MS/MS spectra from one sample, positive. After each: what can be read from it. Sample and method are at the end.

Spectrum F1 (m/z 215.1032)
124.063	100	C6H8N2O+•
137.071	95	C7H9N2O+
108.069	82	C6H8N2+•
121.076	46	C7H9N2+
123.055	40	C6H7N2O+
125.070	36	C6H9N2O+
109.075	36
133.077	36	C8H9N2+
95.062	30
123.091	26	C7H11N2+
106.065	21	C7H8N+
136.098	21
138.074	20
151.085	19
134.060	19	C8H8NO+
124.040	17	C6H6NO2+
97.078	16
135.088	16
96.070	15
149.069	15
120.046	15
134.079	14
149.107	14
86.096	13	C5H12N+
110.079	13
118.068	12
110.060	12	C6H8NO+
107.060	12	C6H7N2+
132.068	10
152.073	10
147.089	9
197.131	9
118.051	9	C4H8NO3+
153.102	9	C8H13N2O+
161.072	9	C9H9N2O+
127.038	9	C6H7O3+
Interpretation: Likely formula C9H14N2O4 ([M+H]+, ion C9H15N2O4+). Class: Diazines. Confidence 0.96. Elutes at 0.5 min.
Candidates for C9H14N2O4 [M+H]+, with the chance of each: 1-(6-methylpyrazin-2-yl)butane-1,2,3,4-tetrol, Cc1cncc(C(O)C(O)C(O)CO)n1 (20%) | 1-(5-methylpyrazin-2-yl)butane-1,2,3,4-tetrol, Cc1cnc(C(O)C(O)C(O)CO)cn1 (11%) | not listed (69%)

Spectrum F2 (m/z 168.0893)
126.066	100	C5H8N3O+
151.062	35	C6H7N4O+
98.070	17	C4H8N3+
109.041	14
108.081	12
97.039	9	C4H5N2O+
124.050	9	C5H6N3O+
109.088	9
152.062	7
127.070	7
122.094	7
127.050	6
94.039	4	C4H4N3+
111.042	4
120.079	4
121.079	4
107.060	3
134.059	3
123.100	3
99.058	3
104.048	3
149.105	3
94.064	3
95.061	2
81.035	2
161.111	2
99.072	2
128.068	2
159.092	2
Interpretation: Likely formula C6H9N5O ([M+H]+, ion C6H10N5O+). Class: Diazines. Confidence 0.96. Elutes at 0.5 min.

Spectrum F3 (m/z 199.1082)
138.078	100	C7H10N2O+•
122.083	83	C7H10N2+•
135.093	75
109.076	57	C6H9N2+
151.087	46	C8H11N2O+
139.085	37	C7H11N2O+
137.070	35	C7H9N2O+
121.074	32
107.059	25	C6H7N2+
123.089	24
163.085	19	C9H11N2O+
94.068	17
111.093	17	C6H11N2+
139.049	16	C6H7N2O2+
110.087	15
133.074	14
181.102	14
199.107	14	C9H15N2O3+ precursor
106.066	14	C7H8N+
134.081	14	C5H12NO3+
136.095	13
84.045	13	C4H6NO+
123.054	13	C6H7N2O+
111.057	13
152.090	13
106.029	13	C6H4NO+
153.100	13
160.070	13
119.060	12	C7H7N2+
150.092	12
152.070	12	C8H10NO2+
96.067	12
138.108	11
170.086	11
110.059	10	C6H8NO+
124.092	10
Interpretation: Likely formula C9H14N2O3 ([M+H]+, ion C9H15N2O3+). Confidence 0.97. Elutes at 0.5 min.

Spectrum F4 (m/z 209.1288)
137.107	100	C8H13N2+
209.128	71	C11H17N2O2+ precursor
122.083	41	C7H10N2+•
136.099	41	C8H12N2+•
135.091	38	C8H11N2+
149.107	37	C9H13N2+
150.112	20
163.124	17
123.091	17	C7H11N2+
94.066	14
193.133	14
138.109	14
133.074	13
191.117	13	C11H15N2O+
121.077	12	C7H9N2+
109.075	12	C6H9N2+
108.076	11
179.118	11	C10H15N2O+
178.113	10
110.061	10	C6H8NO+
163.086	9	C9H11N2O+
95.071	9
151.085	8	C8H11N2O+
165.102	8	C9H13N2O+
120.045	7	C7H6NO+
147.092	7	C9H11N2+
207.113	7
122.060	7	C7H8NO+
135.054	7
156.086	7
175.085	7
146.083	6
161.070	6	C9H9N2O+
175.119	6
161.107	6	C10H13N2+
177.068	6
Interpretation: Composition C11H17N2O2+; not identified further. Confidence 0.98. Elutes at 0.6 min.

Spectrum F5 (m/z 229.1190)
133.076	100	C8H9N2+
147.091	91	C9H11N2+
175.087	52	C10H11N2O+
121.076	47	C7H9N2+
145.076	44	C9H9N2+
139.086	42	C7H11N2O+
193.098	36	C10H13N2O2+
120.068	28	C7H8N2+•
163.087	27	C9H11N2O+
109.076	25	C6H9N2+
151.123	22	C9H15N2+
151.087	19	C8H11N2O+
119.059	19	C7H7N2+
108.068	18	C6H8N2+•
229.119	17	C10H17N2O4+ precursor
137.106	16	C8H13N2+
107.060	16	C6H7N2+
149.071	16	C8H9N2O+
122.082	15	C4H12NO3+
132.068	15	C8H8N2+•
135.092	15	C8H11N2+
211.108	14	C10H15N2O3+
146.084	14	C9H10N2+•
134.082	12
157.075	11	C10H9N2+
193.133	11
148.094	10
92.050	10	C6H6N+
167.081	9	C8H11N2O2+
130.064	9
137.069	9
162.079	8
181.136	8
165.101	8
94.066	7	C6H8N+
158.082	7	C7H12NO3+
Interpretation: Likely formula C10H16N2O4 ([M+H]+, ion C10H17N2O4+). Class: Diazines. Confidence 1.00. Elutes at 0.6 min.

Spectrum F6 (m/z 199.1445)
124.099	100
181.133	87	C10H17N2O+
123.091	67	C7H11N2+
109.076	48	C6H9N2+
163.123	47	C10H15N2+
137.108	45	C8H13N2+
199.143	38	C10H19N2O2+ precursor
165.102	33	C9H13N2O+
147.092	32	C9H11N2+
166.109	29	C9H14N2O+•
139.086	25	C7H11N2O+
94.064	24	C6H8N+
135.091	24	C8H11N2+
139.050	23
121.076	23	C7H9N2+
107.064	22
151.123	19	C9H15N2+
104.049	16	C7H6N+
148.099	15	C9H12N2+•
125.104	14
138.079	14	C7H10N2O+•
151.088	14
122.082	13
124.038	13
133.076	13	C8H9N2+
182.134	12
118.064	12	C8H8N+
138.111	12
110.081	12
111.056	11	C5H7N2O+
81.060	11
136.096	10
110.062	10
150.112	10
96.071	9
134.059	9
Interpretation: Composition C10H19N2O2+; not identified further. Confidence 0.99. Elutes at 0.6 min.

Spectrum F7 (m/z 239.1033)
239.103	100	C11H15N2O4+ precursor
147.091	94	C9H11N2+
175.086	92	C10H11N2O+
221.091	86	C11H13N2O3+
193.098	67	C10H13N2O2+
109.076	60	C6H9N2+
195.113	46	C10H15N2O2+
135.092	42	C8H11N2+
237.125	32
133.076	31	C8H9N2+
108.069	31	C6H8N2+•
194.098	24
125.046	24	C6H7NO2+•
194.080	23	C10H12NO3+
93.058	22	C6H7N+•
146.083	20	C9H10N2+•
121.076	20	C7H9N2+
119.060	18	C7H7N2+
108.044	17	C6H6NO+
222.095	16
135.054	15	C7H7N2O+
159.091	15	C10H11N2+
94.064	15	C6H8N+
162.091	14	C10H12NO+
221.131	14
136.078	14
223.111	13
120.070	13
149.105	13
134.083	13
177.102	12	C10H13N2O+
148.096	12
179.080	12	C9H11N2O2+
173.109	12
145.075	11	C9H9N2+
130.066	10	C9H8N+
Interpretation: Likely formula C11H14N2O4 ([M+H]+, ion C11H15N2O4+). Class: Carboxylic acids and derivatives. Confidence 0.95. Elutes at 0.7 min.

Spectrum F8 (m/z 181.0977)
94.065	100	C6H8N+
135.092	52	C8H11N2+
136.086	40
121.075	24	C7H9N2+
181.097	19	C9H13N2O2+ precursor
108.068	19	C6H8N2+•
93.056	17	C6H7N+•
125.047	16	C6H7NO2+•
161.107	15
133.074	14
179.115	14
119.061	13	C7H7N2+
137.085	11	C8H11NO+•
146.085	11	C9H10N2+•
95.062	11
159.092	10
92.049	10	C6H6N+
154.097	9
118.065	9	C8H8N+
107.061	9	C6H7N2+
109.075	9	C6H9N2+
120.071	9
163.088	8
81.056	8
134.080	7
97.075	7
80.050	7	C5H6N+
161.075	7
122.064	6
125.072	6
123.052	5
137.069	5
165.036	5
82.063	5
113.959	5
95.085	5	C7H11+
Interpretation: Composition C9H13N2O2+; not identified further. Confidence 0.95. Elutes at 0.7 min.

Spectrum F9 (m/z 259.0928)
206.044	100	C10H8NO4+
178.050	76	C9H8NO3+
160.039	68	C9H6NO2+
188.034	65	C10H6NO3+
164.035	61	C8H6NO3+
132.044	58	C8H6NO+
148.039	38	C8H6NO2+
146.024	26
150.018	21	C7H4NO3+
134.025	20	C7H4NO2+
150.055	20	C8H8NO2+
179.050	19
224.056	17	C10H10NO5+
104.049	16	C7H6N+
134.061	16
162.054	14	C9H8NO2+
106.029	14	C6H4NO+
106.065	13	C7H8N+
158.027	13
178.015	12
159.029	11	C6H7O5+
136.041	10
161.042	10
130.029	9
207.050	8
120.043	8	C7H6NO+
152.034	8	C7H6NO3+
257.135	8
124.039	7	C6H6NO2+
199.105	7
240.048	7
180.028	7
149.041	7
194.045	6	C9H8NO4+
121.074	6
148.088	6
Interpretation: Composition C10H15N2O6+; not identified further. Confidence 0.99. Elutes at 0.9 min.

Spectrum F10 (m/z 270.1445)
189.103	100	C11H13N2O+
163.087	93	C9H11N2O+
147.091	87	C9H11N2+
207.112	80	C11H15N2O2+
235.107	73	C12H15N2O3+
135.092	59	C8H11N2+
193.097	59	C10H13N2O2+
145.076	59	C9H9N2+
175.087	57	C10H11N2O+
253.116	54
161.106	49	C10H13N2+
159.092	42	C10H11N2+
171.093	42	C11H11N2+
133.075	37	C8H9N2+
217.098	36	C12H13N2O2+
148.097	33
187.086	30	C11H11N2O+
177.101	27	C10H13N2O+
205.098	26	C11H13N2O2+
146.083	26	C9H10N2+•
134.081	23	C5H12NO3+
109.074	22
251.135	21
103.051	21	C3H7N2O2+
123.091	21	C7H11N2+
122.083	19	C7H10N2+•
176.095	19	C10H12N2O+•
254.119	19
149.106	18	C9H13N2+
132.068	17	C8H8N2+•
121.074	17
179.119	17	C10H15N2O+
160.098	16
190.107	16
173.108	16	C11H13N2+
107.059	15	C6H7N2+
Interpretation: Tentative composition C12H20N3O4+. Confidence 0.89. Elutes at 1.0 min.

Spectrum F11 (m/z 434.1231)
127.039	100	C6H7O3+
162.022	82	C5H8NO3S+
179.048	79
233.059	70
144.011	27	C5H6NO2S+
116.016	27	C4H6NOS+
130.050	24	C5H8NO3+
187.054	23
308.091	17	C10H18N3O6S+
142.032	12	C6H8NOS+
245.059	12	C9H13N2O4S+
234.063	11
128.042	9
215.049	8
170.027	8	C7H8NO2S+
84.044	8	C4H6NO+
180.052	7
291.064	7	C10H15N2O6S+
163.024	7
359.087	6
202.054	4
159.013	4
184.043	4
164.018	4
235.056	4
199.072	4
145.013	3
188.048	3
171.026	3
309.097	3
146.027	3
86.991	3
290.080	3
141.046	3
118.009	3
205.063	3
Interpretation: Likely formula C16H23N3O9S ([M+H]+, ion C16H24N3O9S+). Class: Carboxylic acids and derivatives. Confidence 0.97. Elutes at 1.1 min.

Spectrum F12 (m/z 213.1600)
195.148	100	C11H19N2O+
138.114	79
165.103	43	C9H13N2O+
137.106	38	C8H13N2+
148.097	34
177.138	32	C11H17N2+
166.111	31	C9H14N2O+•
147.093	27
213.160	25	C11H21N2O2+ precursor
109.077	23	C6H9N2+
123.090	23
122.085	22	C7H10N2+•
151.123	21	C9H15N2+
136.100	16	C8H12N2+•
196.151	15
104.050	14	C7H6N+
139.117	11
164.133	11
121.079	11
165.142	11
135.091	11	C8H11N2+
133.073	8
94.063	8
124.075	8	C7H10NO+
172.099	7
108.072	7
86.098	7
151.084	7
106.077	7
175.120	6
169.071	6
175.086	6
96.045	6	C5H6NO+
163.120	6
168.100	6
137.024	6
Interpretation: Composition C11H21N2O2+; not identified further. Class: Azoles. Confidence 0.99. Elutes at 1.1 min.

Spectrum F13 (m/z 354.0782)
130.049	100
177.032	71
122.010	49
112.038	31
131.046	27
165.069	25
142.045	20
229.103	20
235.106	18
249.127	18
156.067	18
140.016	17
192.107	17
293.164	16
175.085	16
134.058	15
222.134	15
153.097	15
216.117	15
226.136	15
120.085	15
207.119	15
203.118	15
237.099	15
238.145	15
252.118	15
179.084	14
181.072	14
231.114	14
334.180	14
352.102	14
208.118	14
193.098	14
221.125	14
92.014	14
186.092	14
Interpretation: No annotation. Elutes at 1.2 min.

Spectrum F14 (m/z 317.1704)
135.091	100	C8H11N2+
317.170	86	C14H25N2O6+ precursor
149.106	84	C9H13N2+
203.116	69	C12H15N2O+
191.118	65	C11H15N2O+
221.130	61	C12H17N2O2+
299.162	58	C14H23N2O5+
209.128	56	C11H17N2O2+
239.137	54	C12H19N2O3+
263.141	51	C14H19N2O3+
245.128	48	C14H17N2O2+
163.122	44	C10H15N2+
281.151	37	C14H21N2O4+
175.124	36	C11H15N2+
165.101	33	C9H13N2O+
205.132	30	C12H17N2O+
189.099	26
161.106	25	C10H13N2+
162.110	24
147.093	24
177.102	22
206.109	20
190.109	20	C11H14N2O+•
175.085	19
216.094	19
217.134	19	C13H17N2O+
233.127	19	C13H17N2O2+
160.093	19
176.128	18
219.114	17	C12H15N2O2+
187.084	17
251.140	17	C13H19N2O3+
199.089	16
201.101	16	C12H13N2O+
204.120	16
174.083	16
Interpretation: Likely formula C14H24N2O6 ([M+H]+, ion C14H25N2O6+). Class: Diazines. Confidence 0.95. Elutes at 1.3 min.
Candidates for C14H24N2O6 [M+H]+, with the chance of each: CC(c1cnc(C(C)C(O)C(O)CO)cn1)C(O)C(O)CO (10%) | not listed (90%)

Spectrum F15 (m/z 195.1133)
195.113	100	C10H15N2O2+ precursor
177.102	89	C10H13N2O+
121.075	62	C7H9N2+
108.068	49	C6H8N2+•
109.076	49	C6H9N2+
122.081	38
94.065	20	C6H8N+
149.109	19
93.057	18	C6H7N+•
135.092	18	C8H11N2+
125.046	17	C6H7NO2+•
159.093	15
178.106	13
95.072	12
133.076	10	C8H9N2+
82.065	9	C5H8N+
147.092	8	C9H11N2+
150.108	7
92.050	7	C6H6N+
135.057	7
80.050	6	C5H6N+
132.080	6	C9H10N+
107.061	5	C6H7N2+
118.064	5
117.057	5
175.084	5
133.052	5
160.092	4
126.048	4
136.091	4
148.100	3
134.082	3
119.062	3
108.090	3
111.090	3
110.078	3
Interpretation: Composition C10H15N2O2+; not identified further. Class: Carboxylic acids and derivatives. Confidence 1.00. Elutes at 1.4 min.

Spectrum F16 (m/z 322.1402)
262.119	100	C13H16N3O3+
244.108	98	C13H14N3O2+
232.108	61	C12H14N3O2+
216.113	54	C12H14N3O+
215.105	27
258.124	21	C14H16N3O2+
304.130	19	C15H18N3O4+
286.119	19	C15H16N3O3+
263.122	13
160.087	12	C9H10N3+
245.111	12
202.098	12	C11H12N3O+
146.071	11	C8H8N3+
214.097	11	C12H12N3O+
233.112	10
268.109	10	C15H14N3O2+
226.097	10	C13H12N3O+
240.113	10	C14H14N3O+
148.086	9	C8H10N3+
176.081	8	C9H10N3O+
228.114	8	C13H14N3O+
234.122	7	C12H16N3O2+
217.115	7
205.097	7	C11H13N2O2+
276.133	7	C14H18N3O3+
188.117	6	C11H14N3+
246.122	6	C13H16N3O2+
119.061	6	C7H7N2+
172.086	6	C10H10N3+
274.118	6	C14H16N3O3+
147.079	6
231.108	5
161.095	5
220.108	5	C11H14N3O2+
158.072	4
292.127	4	C14H18N3O4+
Interpretation: Likely formula C15H19N3O5 ([M+H]+, ion C15H20N3O5+). Confidence 0.98. Elutes at 1.6 min.

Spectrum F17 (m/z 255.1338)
148.112	100	C10H14N+
147.091	56	C9H11N2+
237.124	50	C12H17N2O3+
145.076	48	C9H9N2+
175.121	44
159.092	37	C10H11N2+
132.072	29
146.084	29	C9H10N2+•
171.090	25
120.082	22
130.065	21	C9H8N+
157.077	20
219.114	20	C12H15N2O2+
133.085	19
189.103	19	C11H13N2O+
173.108	18	C11H13N2+
160.097	16
144.069	15	C9H8N2+•
165.103	15	C9H13N2O+
131.063	15
163.121	15
94.065	14	C6H8N+
201.104	14
158.093	13
148.075	13	C9H10NO+
161.105	12
136.077	12	C8H10NO+
177.103	12	C10H13N2O+
121.077	11	C7H9N2+
107.064	11
135.094	11
219.149	11
238.132	11	C12H18N2O3+•
175.085	10
178.112	10
237.163	10
Interpretation: Likely formula C12H18N2O4 ([M+H]+, ion C12H19N2O4+). Confidence 0.77. Elutes at 1.6 min.

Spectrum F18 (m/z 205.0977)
118.065	100	C8H8N+
146.060	66	C9H8NO+
143.073	49	C10H9N+•
144.080	36	C10H10N+
115.054	29	C9H7+
132.081	26	C9H10N+
142.065	25	C10H8N+
130.065	21	C9H8N+ indolylmethyl (quinolinium)
170.060	19	C11H8NO+
117.059	18
159.092	11	C10H11N2+ tryptophan immonium
119.067	10
91.054	9	C7H7+
188.070	9	C11H10NO2+
147.063	7
145.084	5
116.057	3
131.069	3
155.060	3
127.053	2	C10H7+
171.064	2
103.054	2
133.084	2
Interpretation: Putatively Tryptophan (C11H12N2O2, [M+H]+): NC(Cc1c[nH]c2ccccc12)C(=O)O. Class: Indoles and derivatives. Elutes at 1.7 min.

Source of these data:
Source: Solanum tuberosum
Mass spectrometer: maXis Impact
Treatment: Chips
Material: potato tuber
Strain: Atlantic
Method: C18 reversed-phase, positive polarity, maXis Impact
Flesh color: White
Title: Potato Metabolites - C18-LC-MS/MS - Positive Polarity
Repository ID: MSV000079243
